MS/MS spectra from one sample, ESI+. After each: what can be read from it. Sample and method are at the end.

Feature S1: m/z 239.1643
[239.1656 3027] = C14H23O3+ precursor
[221.1532 2297] = C14H21O2+ (loss of H2O)
[221.0970 4968]
[207.1381 3259] = C13H19O2+ (loss of CH4O)
[179.1432 1853] = C12H19O+ (loss of C2H4O2)
[179.1071 1305] = C11H15O2+ (loss of C3H8O)
[179.0528 1915]
[175.1119 5908] = C12H15O+ (loss of C2H8O2)
[165.0911 2413] = C10H13O2+ (loss of C4H10O)
[163.1118 1146] = C11H15O+ (loss of C3H8O2)
[163.0756 8603]
[161.1327 1684] = C12H17+ (loss of C2H6O3)
[161.0600 3020]
[157.1016 1709] = C12H13+ (loss of C2H10O3)
[151.1120 2012] = C10H15O+ (loss of C4H8O2)
[147.1170 4694] = C11H15+ (loss of C3H8O3)
[147.0443 1621]
[137.0965 1195] = C9H13O+
[133.1012 3025] = C10H13+
[123.0806 2724] = C8H11O+
[121.1015 1681] = C9H13+
[119.0856 2942] = C9H11+
[113.0598 1416] = C6H9O2+
[109.1012 1726] = C8H13+
[109.0650 1493] = C7H9O+
[107.0857 2003] = C8H11+
[105.0699 3086] = C8H9+
[105.0336 9999] = C7H5O+
[97.0650 1103] = C6H9O+
[95.0855 2024] = C7H11+
[95.0493 2018] = C6H7O+
[93.0700 1593] = C7H9+
[91.0543 1485] = C7H7+
[89.0597 1111]
[85.0651 1322] = C5H9O+
[81.0701 3352] = C6H9+
ID: Ion C14H23O3+, likely [M+H]+ of C14H22O3; structure open. RT = 9.3 min

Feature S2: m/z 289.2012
[243.1582 156]
[215.1641 202]
[213.1486 7890] = C12H21O3+ (loss of C3H8O2)
[199.1329 9999] = C11H19O3+ (loss of C4H10O2)
[181.1223 818]
[169.1222 108]
[155.1067 212]
[151.1118 291]
[141.1275 130]
[139.1118 142]
[137.0961 1289] = C9H13O+
[125.0597 164]
[121.1012 540] = C9H13+
[119.0856 1417] = C9H11+
[111.0804 187]
[109.1012 3435] = C8H13+
[107.0856 156]
[103.0754 1400] = C5H11O2+
[103.0390 1107] = C4H7O3+
[99.0441 2585] = C5H7O2+
[95.0855 769] = C7H11+
[93.0699 710] = C7H9+
[91.0543 857] = C7H7+
[87.0441 122]
[85.0649 130]
[83.0856 198]
[81.0700 470] = C6H9+
[79.0544 238]
ID: Ion C15H29O5+, likely [M+H]+ of C15H28O5; structure open. RT = 9.3 min

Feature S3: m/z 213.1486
[213.1485 7543] = C12H21O3+ precursor
[181.1225 1424] = C11H17O2+ (loss of CH4O)
[177.1640 146]
[171.1170 119]
[155.1070 115]
[153.1274 122]
[153.0914 107]
[151.1119 575] = C10H15O+ (loss of C2H6O2)
[141.1275 342]
[139.0755 131]
[137.1323 117]
[137.0962 1089] = C9H13O+ (loss of C3H8O2)
[135.1170 295]
[125.0961 178]
[125.0599 787] = C7H9O2+ (loss of C5H12O)
[121.1013 965] = C9H13+ (loss of C3H8O3)
[119.0857 2417] = C9H11+ (loss of C3H10O3)
[113.0598 338]
[111.0806 213]
[109.1013 2030] = C8H13+
[109.0650 198]
[107.0856 360]
[103.0391 2235] = C4H7O3+
[99.0805 113]
[99.0442 9999] = C5H7O2+
[97.0650 172]
[95.0856 1787] = C7H11+
[95.0492 222]
[93.0700 1319] = C7H9+
[91.0543 1578] = C7H7+
[88.0760 134]
[87.0442 300]
[85.0650 227]
[83.0857 154]
[81.0701 726] = C6H9+
[79.0545 445] = C6H7+
ID: The ion is C12H21O3+. RT = 9.4 min

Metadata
Source given for the study: environmental samples
Mass spectrometer: Q Exactive
Study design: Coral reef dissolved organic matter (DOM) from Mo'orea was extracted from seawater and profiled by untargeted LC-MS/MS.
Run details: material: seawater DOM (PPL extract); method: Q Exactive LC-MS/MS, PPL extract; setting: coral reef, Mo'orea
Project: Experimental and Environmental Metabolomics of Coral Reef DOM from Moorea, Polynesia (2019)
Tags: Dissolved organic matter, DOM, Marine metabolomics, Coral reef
